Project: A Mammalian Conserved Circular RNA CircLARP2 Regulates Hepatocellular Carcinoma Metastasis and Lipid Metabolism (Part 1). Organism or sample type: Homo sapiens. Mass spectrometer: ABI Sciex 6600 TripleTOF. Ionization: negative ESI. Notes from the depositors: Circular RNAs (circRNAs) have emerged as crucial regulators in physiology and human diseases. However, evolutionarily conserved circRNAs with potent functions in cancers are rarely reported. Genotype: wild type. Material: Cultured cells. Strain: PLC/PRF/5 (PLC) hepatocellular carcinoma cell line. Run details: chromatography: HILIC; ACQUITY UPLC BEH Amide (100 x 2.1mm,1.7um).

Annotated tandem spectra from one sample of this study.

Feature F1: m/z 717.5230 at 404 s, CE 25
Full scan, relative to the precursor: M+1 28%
657.4991	100	C36H70N2O6P- loss of C2H4O2
253.2179	96	C16H29O2-
168.0431	19	C4H11NO4P-
281.2489	12	C18H33O2-
78.9582	9
227.2023	9	C14H27O2-
225.1876	8	C14H25O2-
112.9850	8
279.2346	7	C18H31O2-
218.0264	6
Annotation: SM 32:2;O2, C37H73N2O6P, [M+HCOO]-; sphingomyelin by its class-specific fragments.

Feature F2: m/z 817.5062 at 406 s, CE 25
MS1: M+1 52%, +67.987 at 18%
279.2339	100	C18H31O2-
327.2342	38	C22H31O2-
817.5031	25	precursor
283.2444	18	C21H31-
152.9952	7
715.3531	2
213.7686	2
112.9848	2
463.2244	2
302.1830	2
229.1976	2
301.3192	2
259.0695	2
361.1885	2
Annotation: PG 18:2_22:6, C46H75O10P, [M-H]-; phosphatidylglycerol (or its isomer BMP) by its class-specific fragments. Chain lengths come from the fragments; sn-positions and double-bond positions are open.

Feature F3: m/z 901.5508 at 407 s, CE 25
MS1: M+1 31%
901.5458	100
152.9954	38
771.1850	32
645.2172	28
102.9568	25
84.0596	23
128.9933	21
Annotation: Unassigned.

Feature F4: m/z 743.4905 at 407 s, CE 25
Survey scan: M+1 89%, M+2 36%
279.2330	100	C18H31O2-
253.2184	78	C16H29O2-
683.5198	44
743.4912	23	precursor
112.9849	15
217.9646	14
281.2505	14
348.1275	11
116.0852	10
359.0890	10
Annotation: Ion formula probably C40H72O10P-.

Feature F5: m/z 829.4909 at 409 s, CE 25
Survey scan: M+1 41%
829.4923	100	precursor
303.2337	40	C20H31O2-
227.2018	39	C14H27O2-
241.0125	23	C6H10O8P-
112.9849	22
641.5701	21
363.1959	21	C17H32O6P-
Annotation: phosphatidylinositol; PI 14:0_20:4; C43H75O13P; [M-H]-.

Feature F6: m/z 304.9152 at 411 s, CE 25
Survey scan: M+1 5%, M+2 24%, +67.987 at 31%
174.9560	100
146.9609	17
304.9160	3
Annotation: Unknown.

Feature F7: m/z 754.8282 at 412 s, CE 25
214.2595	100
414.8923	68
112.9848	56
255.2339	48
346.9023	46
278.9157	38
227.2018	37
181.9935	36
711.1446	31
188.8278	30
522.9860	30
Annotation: Not annotated.

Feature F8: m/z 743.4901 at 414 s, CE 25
279.2333	100	C18H31O2-
253.2185	87	C16H29O2-
743.4899	33	precursor
683.5197	22
202.9384	7
193.8389	6
Annotation: Ion formula probably C40H72O10P-.

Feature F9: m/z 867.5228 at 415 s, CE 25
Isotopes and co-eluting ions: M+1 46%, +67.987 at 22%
329.2491	100	C22H33O2-
327.2344	52	C22H31O2-
867.5245	38	precursor
283.2448	26	C21H31-
216.0475	22
635.7095	20
588.5711	19
112.9847	19
269.0411	18
779.3657	17
416.0490	17
93.9096	15
224.1926	14
Annotation: Ion formula probably C50H76O10P-.

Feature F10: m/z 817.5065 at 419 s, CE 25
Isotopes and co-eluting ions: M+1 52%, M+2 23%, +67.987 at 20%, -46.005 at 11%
279.2338	100	C18H31O2-
327.2339	38	C22H31O2-
817.5081	35	precursor
283.2444	17	C21H31-
152.9957	10	C3H6O5P-
214.1736	8
214.1941	6
130.0352	5
134.0153	4
Annotation: [M-H]- of PG 18:2_22:6, C46H75O10P (rule-based lipid annotation).

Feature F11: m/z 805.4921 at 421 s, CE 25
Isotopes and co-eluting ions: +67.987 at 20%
805.4917	100	precursor
267.2340	92	C17H31O2-
241.0133	25	C6H10O8P-
281.2506	21
253.2179	20	C16H29O2-
327.2354	16
152.9956	15	C3H6O5P-
225.1861	12	C14H25O2-
579.2950	9	C27H48O11P-
297.0411	9	C16H9O6-
223.0016	8	C6H8O7P-
78.9581	7
283.2449	7	C21H31-
417.2430	6	C21H38O6P-
642.2712	5
389.2119	4	C19H34O6P-
463.2296	4
307.2096	4
335.7797	4
553.4778	4	C34H66O3P-
223.2094	4
202.1070	3
162.8300	3
Annotation: [M-H]- of PI 32:2, C41H75O13P (rule-based lipid annotation).

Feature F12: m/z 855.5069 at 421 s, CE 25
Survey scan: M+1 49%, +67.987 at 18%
855.5062	100	precursor
253.2183	43	C16H29O2-
241.0130	41	C6H10O8P-
303.2346	37	C20H31O2-
389.2100	20	C19H34O6P-
551.2662	13	C25H44O11P-
152.9951	10
223.0018	9	C6H8O7P-
297.0409	8	C16H9O6-
78.9581	8
301.9024	6
601.2835	5
569.2750	5	C25H46O12P-
259.2439	3	C19H31-
484.0877	3
115.0901	3
183.7898	3
Annotation: phosphatidylinositol; PI 16:1_20:4; C45H77O13P; [M-H]-.

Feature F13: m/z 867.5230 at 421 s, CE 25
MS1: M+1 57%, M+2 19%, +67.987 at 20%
329.2497	100	C22H33O2-
327.2338	48	C22H31O2-
867.5165	34	precursor
283.2444	23	C21H31-
285.2595	21	C21H33-
418.8286	8
Annotation: Likely formula C50H77O10P ([M-H]-, ion C50H76O10P-).

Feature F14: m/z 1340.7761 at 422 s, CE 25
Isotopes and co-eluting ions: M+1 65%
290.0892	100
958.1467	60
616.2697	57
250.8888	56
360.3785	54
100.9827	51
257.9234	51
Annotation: Unassigned.

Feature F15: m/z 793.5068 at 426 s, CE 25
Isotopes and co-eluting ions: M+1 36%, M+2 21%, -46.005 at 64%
281.2495	100	C18H33O2-
793.5073	50	precursor
253.2190	38	C16H29O2-
214.1835	36
301.2181	29	C20H29O2-
329.2518	26
279.2343	25	C18H31O2-
303.2355	17
90.9927	13
452.3784	13
Annotation: The ion is C44H74O10P-. Class: Glycerophospholipids.

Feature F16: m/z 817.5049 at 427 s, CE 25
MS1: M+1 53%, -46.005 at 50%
279.2337	100	C18H31O2-
327.2354	40
817.5131	38	precursor
591.6612	17
283.2417	16
742.3022	16
462.2323	15
79.9726	15
152.9954	14	C3H6O5P-
Annotation: Level 3: PG 18:2_22:6 | C46H75O10P | [M-H]-.

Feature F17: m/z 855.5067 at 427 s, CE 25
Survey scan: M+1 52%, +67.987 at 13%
855.5065	100	precursor
253.2182	48	C16H29O2-
303.2339	45	C20H31O2-
241.0126	37	C6H10O8P-
389.2087	18
551.2662	17	C25H44O11P-
152.9955	13	C3H6O5P-
223.0014	9	C6H8O7P-
216.0336	7
297.0399	7	C9H14O9P-
78.9584	4	O3P-
329.2685	4
629.1006	4
693.6640	4
840.2396	4
104.9834	3	C2HO5-
Annotation: Head-group and chain ions give phosphatidylinositol: PI 16:1_20:4, C45H77O13P, [M-H]-.

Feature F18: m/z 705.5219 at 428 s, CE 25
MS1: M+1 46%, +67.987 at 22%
645.5006	100	C35H70N2O6P- loss of C2H4O2
168.0431	16	C4H11NO4P-
78.9579	6
322.1479	2
Annotation: sphingomyelin; SM 31:1;O2; C36H73N2O6P; [M+HCOO]-.

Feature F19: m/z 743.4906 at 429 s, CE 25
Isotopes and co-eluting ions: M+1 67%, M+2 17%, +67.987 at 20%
279.2331	100	C18H31O2-
253.2174	96	C16H29O2-
743.4888	53	precursor
683.5190	36
281.2490	15	C18H33O2-
215.0935	15	C10H15O5-
255.2331	13	C16H31O2-
708.6169	10
666.8473	10
251.2019	9	C16H27O2-
Annotation: Ion formula probably C40H72O10P-.

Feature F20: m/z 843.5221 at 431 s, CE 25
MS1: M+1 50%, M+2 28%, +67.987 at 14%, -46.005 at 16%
305.2496	100	C20H33O2-
843.5216	32	precursor
327.2345	27	C22H31O2-
283.2441	15	C21H31-
697.8987	9
152.9953	8
783.5616	8
193.0529	7
Annotation: phosphatidylglycerol (or its isomer BMP); PG 20:3_22:6; C48H77O10P; [M-H]-.

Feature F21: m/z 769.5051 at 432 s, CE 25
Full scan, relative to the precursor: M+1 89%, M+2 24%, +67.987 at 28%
281.2502	100	C18H33O2-
277.2180	84	C18H29O2-
279.2329	70	C18H31O2-
769.5071	40	precursor
214.2035	32
253.2188	31	C16H29O2-
305.2487	23	C20H33O2-
301.9486	22
603.1003	12
272.9565	12
656.3154	12
691.3260	11
Annotation: Likely formula C42H75O10P ([M-H]-, ion C42H74O10P-). Class: Glycerophospholipids.

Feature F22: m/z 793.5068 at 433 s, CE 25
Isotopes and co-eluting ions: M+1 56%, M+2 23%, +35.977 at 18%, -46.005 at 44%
253.2179	100	C16H29O2-
793.5046	71	precursor
281.2513	60
301.2195	56
279.2331	32	C18H31O2-
152.9951	31
217.2572	31
679.3107	28
82.8879	25
329.2491	20	C22H33O2-
105.0007	20
225.8948	18
Annotation: Level 3: PG 38:6 | C44H75O10P | [M-H]-.
